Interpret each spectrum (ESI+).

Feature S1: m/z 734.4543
{"x": [87.0442, 89.0599, 99.0441, 99.0804, 117.0548, 133.0860, 143.1069, 161.0814, 177.1123, 231.1589], "h": [33, 54, 100, 8, 15, 40, 4, 7, 6, 4], "ion": ["C4H7O2+", "C4H9O2+", "C5H7O2+", "C6H11O+", "C5H9O3+", "C6H13O3+", "C8H15O2+", "C7H13O4+", "C8H17O4+", "C12H23O4+"]}
Annotation: Ion C33H68NO16+, likely [M+NH4]+ of C33H64O16; structure open. (p = 0.96). RT = 7.0 min

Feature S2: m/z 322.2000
{"x": [121.0649, 124.0759, 147.0442, 223.1121, 241.1226, 259.1334, 287.1278, 304.1907, 305.1380, 322.2017], "h": [13, 8, 8, 7, 8, 8, 8, 26, 9, 100], "ion": ["C8H9O+", "C7H10NO+", "C9H7O2+", "C16H15O+ loss of C2H13NO3", "C16H17O2+ loss of C2H11NO2", "C16H19O3+ loss of C2H9NO", "", "C18H26NO3+ loss of H2O", "", "C18H28NO4+ (precursor)"]}
Annotation: Composition C18H28NO4+; not identified further. (p = 1.00). RT = 7.0 min

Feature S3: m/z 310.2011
{"x": [100.0758, 109.0286, 123.0441, 128.1071, 144.1021, 151.0756, 167.0705, 207.1382, 293.1377, 310.2010], "h": [32, 28, 7, 44, 4, 30, 2, 5, 2, 100], "ion": ["C5H10NO+", "C6H5O2+", "C7H7O2+", "C7H14NO+", "C7H14NO2+", "C9H11O2+", "C9H11O3+", "C13H19O2+", "", "C17H28NO4+ (precursor)"]}
Annotation: Composition C17H28NO4+; not identified further. Likely class: Phenol ethers. (p = 1.00). RT = 7.1 min

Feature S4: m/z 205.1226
{"x": [95.0492, 109.0649, 131.0858, 145.1014, 159.1170, 163.1120, 187.0754, 187.1118, 191.0702, 205.1217], "h": [9, 100, 10, 16, 17, 12, 31, 20, 9, 31], "ion": ["C6H7O+", "C7H9O+ loss of C6H8O", "C10H11+ loss of C3H6O2", "C11H13+ loss of C2H4O2", "C12H15+ loss of CH2O2", "C11H15O+ loss of C2H2O", "", "C13H15O+ loss of H2O", "", "C13H17O2+ (precursor)"]}
Annotation: Composition C13H17O2+; not identified further. (p = 1.00). RT = 7.1 min

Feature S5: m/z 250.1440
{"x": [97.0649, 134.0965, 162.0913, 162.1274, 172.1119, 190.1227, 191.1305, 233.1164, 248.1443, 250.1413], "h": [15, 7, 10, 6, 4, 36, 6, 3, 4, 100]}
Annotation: Not annotated. RT = 7.1 min

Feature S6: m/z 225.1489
{"x": [95.0856, 107.0857, 109.1013, 121.1013, 147.1170, 149.0963, 165.1277, 189.1276, 207.1382, 225.1486], "h": [11, 15, 100, 20, 23, 30, 15, 16, 24, 35], "ion": ["C7H11+", "C8H11+", "C8H13+", "C9H13+", "C11H15+ loss of C2H6O3", "C10H13O+ loss of C3H8O2", "C11H17O+ loss of C2H4O2", "C13H17O+ loss of 2 H2O", "C13H19O2+ loss of H2O", "C13H21O3+ (precursor)"]}
Annotation: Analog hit: 7-methylidene-10-oxo-4-propan-2-ylundec-5-enoic acid | C=C(C=CC(CCC(=O)O)C(C)C)CCC(C)=O | [M+H]+ | delta -28.0313 | -C2H4. So [M+H]+ of C13H20O3. The scaffold is a hypothesis. RT = 7.1 min

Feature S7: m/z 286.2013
{"x": [107.0857, 123.1170, 133.1013, 173.1327, 193.1225, 197.1327, 215.1435, 233.1539, 251.1644, 269.1749], "h": [28, 25, 29, 31, 25, 38, 38, 100, 87, 80], "ion": ["C8H11+", "C9H15+", "C10H13+", "C13H17+", "C12H17O2+ loss of C3H11NO2", "C15H17+ loss of H11NO4", "C15H19O+ loss of H9NO3", "C15H21O2+ loss of 2 H2O + NH3", "C15H23O3+ loss of H2O + NH3", "C15H25O4+ loss of NH3"]}
Annotation: Ion C15H28NO4+, likely [M+NH4]+ of C15H24O4; structure open. (p = 0.98). RT = 7.1 min

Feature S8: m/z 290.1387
{"x": [133.0285, 135.0440, 193.1013, 194.0726, 209.0963, 227.1069, 255.1015, 273.1121, 290.1387], "h": [18, 6, 2, 2, 100, 33, 14, 63, 4], "ion": ["C8H5O2+", "C8H7O2+", "", "", "C15H13O+ loss of CH7NO3", "C15H15O2+ loss of CH5NO2", "C16H15O3+ loss of H2O + NH3", "C16H17O4+ loss of NH3", "C16H20NO4+ (precursor)"]}
Annotation: Ion C16H20NO4+, likely [M+NH4]+ of C16H16O4; structure open. (p = 0.91). RT = 7.2 min

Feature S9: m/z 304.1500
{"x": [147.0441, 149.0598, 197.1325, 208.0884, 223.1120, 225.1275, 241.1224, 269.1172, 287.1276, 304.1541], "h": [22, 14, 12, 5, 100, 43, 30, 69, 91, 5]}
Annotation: Not annotated. RT = 7.2 min

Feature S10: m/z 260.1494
{"x": [88.0395, 103.0391, 111.0807, 117.0548, 120.1020, 135.0654, 170.1178, 179.0707, 179.1432, 243.1595], "h": [13, 56, 6, 99, 5, 100, 14, 8, 5, 4], "ion": ["C3H6NO2+", "C4H7O3+", "C7H11O+", "C5H9O3+", "C5H14NO2+", "C5H11O4+", "C9H16NO2+ loss of C3H6O3", "C10H11O3+ loss of C2H11NO2", "", ""]}
Annotation: Ion C12H22NO5+, likely [M+H]+ of C12H21NO5; structure open. Likely class: Carboxylic acids and derivatives. (p = 0.96). RT = 7.2 min

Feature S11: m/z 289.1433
{"x": [93.0700, 105.0700, 119.0493, 151.0756, 197.1326, 207.1171, 225.1278, 243.1381, 271.1330, 289.1431], "h": [36, 52, 36, 25, 40, 43, 100, 54, 59, 47], "ion": ["C7H9+", "C8H9+", "C8H7O+", "C9H11O2+", "C15H17+ loss of C2H4O4", "C16H15+ loss of CH6O4", "C16H17O+ loss of CH2O2 + H2O", "C16H19O2+ loss of CH2O2", "C17H19O3+ loss of H2O", "C17H21O4+ (precursor)"]}
Annotation: Composition C17H21O4+; not identified further. (p = 1.00). RT = 7.3 min

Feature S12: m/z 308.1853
{"x": [93.0699, 151.0755, 153.0911, 217.1591, 227.1435, 245.1538, 255.1382, 273.1485, 291.1589, 308.1853], "h": [11, 12, 32, 9, 22, 31, 6, 43, 100, 6], "ion": ["C7H9+", "C9H11O2+", "C9H13O2+", "C15H21O+ loss of C2H5NO3", "C16H19O+ loss of CH7NO3", "C16H21O2+ loss of CH5NO2", "C17H19O2+ loss of 2 H2O + NH3", "C17H21O3+ loss of H2O + NH3", "C17H23O4+ loss of NH3", "C17H26NO4+ (precursor)"]}
Annotation: Ion C17H26NO4+, likely [M+NH4]+ of C17H22O4; structure open. (p = 0.99). RT = 7.4 min

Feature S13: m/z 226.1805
{"x": [81.0702, 83.0858, 95.0856, 100.1122, 109.0649, 127.0755, 163.1484, 180.1749, 208.0526, 226.1807], "h": [34, 18, 19, 49, 38, 97, 23, 54, 16, 100], "ion": ["C6H9+", "C6H11+", "C7H11+", "C6H14N+", "C7H9O+", "C7H11O2+ loss of C6H13N", "C12H19+ loss of CH5NO2", "C12H22N+ loss of CH2O2", "", "C13H24NO2+ (precursor)"]}
Annotation: Ion C13H24NO2+, likely [M+H]+ of C13H23NO2; structure open. (p = 0.84). RT = 7.4 min

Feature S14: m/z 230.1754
{"x": [93.0699, 97.0649, 107.0857, 135.1169, 152.1435, 153.1276, 163.1119, 170.1541, 180.1384, 198.1490], "h": [5, 6, 7, 33, 15, 21, 6, 6, 8, 100], "ion": ["C7H9+", "C6H9O+", "C8H11+", "C10H15+ loss of C2H9NO3", "C10H18N+ loss of C2H6O3", "C10H17O+ loss of C2H7NO2", "C11H15O+ loss of CH9NO2", "C10H20NO+ loss of C2H4O2", "C11H18NO+ loss of CH6O2", "C11H20NO2+ loss of CH4O"]}
Annotation: Ion C12H24NO3+, likely [M+H]+ of C12H23NO3; structure open. Likely class: Fatty Acyls. (p = 1.00). RT = 7.4 min

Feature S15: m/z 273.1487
{"x": [93.0700, 107.0856, 123.0805, 151.0756, 153.0912, 171.0806, 217.1591, 227.1434, 245.1538, 273.1488], "h": [100, 65, 58, 91, 85, 78, 100, 93, 82, 87], "ion": ["C7H9+", "C8H11+", "C8H11O+", "C9H11O2+", "C9H13O2+", "C12H11O+", "C15H21O+ loss of C2O2", "C16H19O+ loss of CH2O2", "C16H21O2+ loss of CO", "C17H21O3+ (precursor)"]}
Annotation: Composition C17H21O3+; not identified further. (p = 1.00) May be an in-source fragment of S12. RT = 7.4 min

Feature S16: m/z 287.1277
{"x": [147.0442, 149.0599, 155.0857, 197.1326, 208.0885, 223.1121, 225.1277, 241.1226, 269.1173, 287.1278], "h": [40, 28, 7, 15, 14, 100, 25, 34, 21, 16], "ion": ["C9H7O2+", "C9H9O2+", "C12H11+", "C15H17+ loss of C2H2O4", "C15H12O+•", "C16H15O+ loss of CH2O2 + H2O", "C16H17O+ loss of CH2O3", "C16H17O2+ loss of CH2O2", "C17H17O3+ loss of H2O", "C17H19O4+ (precursor)"]}
Annotation: Composition C17H19O4+; not identified further. (p = 1.00). RT = 7.4 min

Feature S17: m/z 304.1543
{"x": [147.0441, 149.0598, 173.0597, 197.1324, 208.0883, 223.1119, 225.1275, 241.1223, 269.1171, 287.1275], "h": [49, 20, 4, 10, 5, 94, 22, 48, 66, 100], "ion": ["C9H7O2+", "C9H9O2+", "C11H9O2+", "C15H17+", "", "C16H15O+ loss of CH7NO3", "C16H17O+ loss of CH5NO3", "C16H17O2+ loss of CH5NO2", "C17H17O3+ loss of H2O + NH3", "C17H19O4+ loss of NH3"]}
Annotation: Composition C17H22NO4+; not identified further. (p = 1.00). RT = 7.4 min

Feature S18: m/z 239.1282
{"x": [105.0337, 117.0548, 123.0806, 149.0600, 163.0757, 163.1121, 179.1070, 197.1174, 221.1536, 239.1266], "h": [100, 30, 3, 63, 28, 4, 5, 4, 3, 6], "ion": ["C7H5O+", "C5H9O3+", "", "C9H9O2+ loss of C4H10O2", "C10H11O2+ loss of C3H8O2", "", "C11H15O2+ loss of C2H4O2", "C11H17O3+ loss of C2H2O", "", "C13H19O4+ (precursor)"]}
Annotation: Ion C13H19O4+, likely [M+H]+ of C13H18O4; structure open. Likely class: Benzene and substituted derivatives. (p = 0.99). RT = 7.6 min

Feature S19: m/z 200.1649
{"x": [81.0702, 85.0650, 95.0857, 105.0701, 119.0858, 121.1014, 123.1170, 147.1171, 165.1278, 183.1383], "h": [100, 54, 96, 14, 16, 12, 18, 64, 44, 24], "ion": ["C6H9+", "C5H9O+", "C7H11+", "C8H9+ loss of C3H13NO2", "C9H11+ loss of C2H11NO2", "C9H13+ loss of C2H9NO2", "C9H15+ loss of C2H7NO2", "C11H15+ loss of 2 H2O + NH3", "C11H17O+ loss of H2O + NH3", "C11H19O2+ loss of NH3"]}
Annotation: Composition C11H22NO2+; not identified further. (p = 0.96). RT = 7.7 min

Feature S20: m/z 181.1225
{"x": [93.0700, 95.0856, 107.0856, 121.1013, 123.0805, 135.1169, 139.0755, 145.1013, 163.1119, 181.1224], "h": [4, 5, 10, 6, 2, 21, 4, 5, 17, 100], "ion": ["C7H9+ loss of C4H8O2", "C7H11+ loss of C4H6O2", "C8H11+ loss of C3H6O2", "C9H13+ loss of C2H4O2", "C8H11O+ loss of C3H6O", "C10H15+ loss of CH2O2", "C8H11O2+ loss of C3H6", "C11H13+ loss of 2 H2O", "C11H15O+ loss of H2O", "C11H17O2+ (precursor)"]}
Annotation: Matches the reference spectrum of Dihydroactinidiolide. Formula C11H16O2, ion [M+H]+, structure CC1(C)CCCC2(C)OC(=O)C=C12. Belongs to Benzofurans. RT = 7.8 min

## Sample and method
Source given for the study: environmental samples
MS platform: Q Exactive
Study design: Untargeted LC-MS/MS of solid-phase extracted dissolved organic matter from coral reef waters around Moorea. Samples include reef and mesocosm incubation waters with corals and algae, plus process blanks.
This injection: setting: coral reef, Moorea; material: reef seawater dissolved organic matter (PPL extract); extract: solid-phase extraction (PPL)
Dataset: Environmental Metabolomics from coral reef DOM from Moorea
